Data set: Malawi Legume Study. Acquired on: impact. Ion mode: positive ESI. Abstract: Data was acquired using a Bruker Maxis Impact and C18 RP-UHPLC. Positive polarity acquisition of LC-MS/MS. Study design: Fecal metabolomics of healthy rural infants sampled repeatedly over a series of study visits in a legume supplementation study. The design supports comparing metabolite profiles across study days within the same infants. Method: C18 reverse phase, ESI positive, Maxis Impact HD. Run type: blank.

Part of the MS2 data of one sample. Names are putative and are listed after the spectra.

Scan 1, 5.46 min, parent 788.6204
data = [(88.949,44),(120.081,60,"C8H10N+"),(125.002,116),(178.980,65),(183.002,70),(184.074,1000),(262.920,56),(349.963,60),(365.222,51,"C21H34O3P+"),(366.949,60),(373.022,49),(384.033,44),(423.167,58),(434.360,60),(457.234,51),(503.062,74),(561.973,63),(620.069,65),(622.042,102),(626.072,44),(643.999,49),(646.943,60),(681.084,53),(704.844,56),(715.900,65),(719.304,65),(720.621,46),(726.615,81,"C43H85NO5P+ loss of CH2O3"),(727.449,49),(737.170,74),(741.037,49),(752.387,58),(760.799,49),(767.095,51),(783.415,77),(788.620,137,"precursor")]
Scan 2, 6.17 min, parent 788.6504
data = [(125.002,24),(184.072,1000,"C5H15NO4P+"),(251.043,25),(284.024,21),(293.050,21),(337.268,25),(544.458,31),(785.650,45)]
Scan 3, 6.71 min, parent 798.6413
data = [(154.020,53),(184.074,1000,"C5H15NO4P+"),(216.923,85),(222.192,56),(226.941,48),(237.239,61),(264.261,77),(274.139,51,"C9H25NO6P+"),(293.207,51),(326.828,69),(326.904,53),(344.131,48),(371.009,69),(399.305,53),(482.874,88),(522.057,74),(523.225,53),(590.557,66),(616.613,77),(617.383,53),(620.564,61,"C39H74NO4+"),(639.623,59),(669.003,56),(735.585,98),(736.521,72),(752.944,51),(756.836,53),(759.599,66),(762.923,74),(791.951,80),(794.417,48),(795.543,117),(795.583,133),(796.569,125),(796.614,59),(798.642,258,"precursor")]
Scan 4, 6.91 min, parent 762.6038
data = [(125.001,52),(141.166,25),(156.980,25),(180.966,22),(181.078,25),(184.006,22),(184.073,1000,"C5H15NO4P+"),(185.077,130),(194.028,31),(216.975,24),(265.267,30),(275.097,29),(287.997,26),(377.869,22),(441.663,26),(445.226,40),(461.192,21),(476.303,34),(492.874,22),(524.180,25),(643.105,29),(678.972,24),(700.022,22),(709.036,26),(728.679,24),(759.623,40),(759.649,61),(759.994,29),(760.564,32),(760.610,77),(760.641,103),(762.607,188,"precursor")]

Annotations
1 (788.6204): [M+H]+ of PC 36:1, C44H86NO8P (rule-based lipid annotation). Sum composition; the individual chains are not resolved.
2 (788.6504): [M+H]+ of PC O-37:1, C45H90NO7P (rule-based lipid annotation). Only the total of carbons and double bonds is known.
3 (798.6413): Level 3: PC O-38:3 | C46H88NO7P | [M+H]+.
4 (762.6038): [M+H]+ of PC 34:0, C42H84NO8P (rule-based lipid annotation).
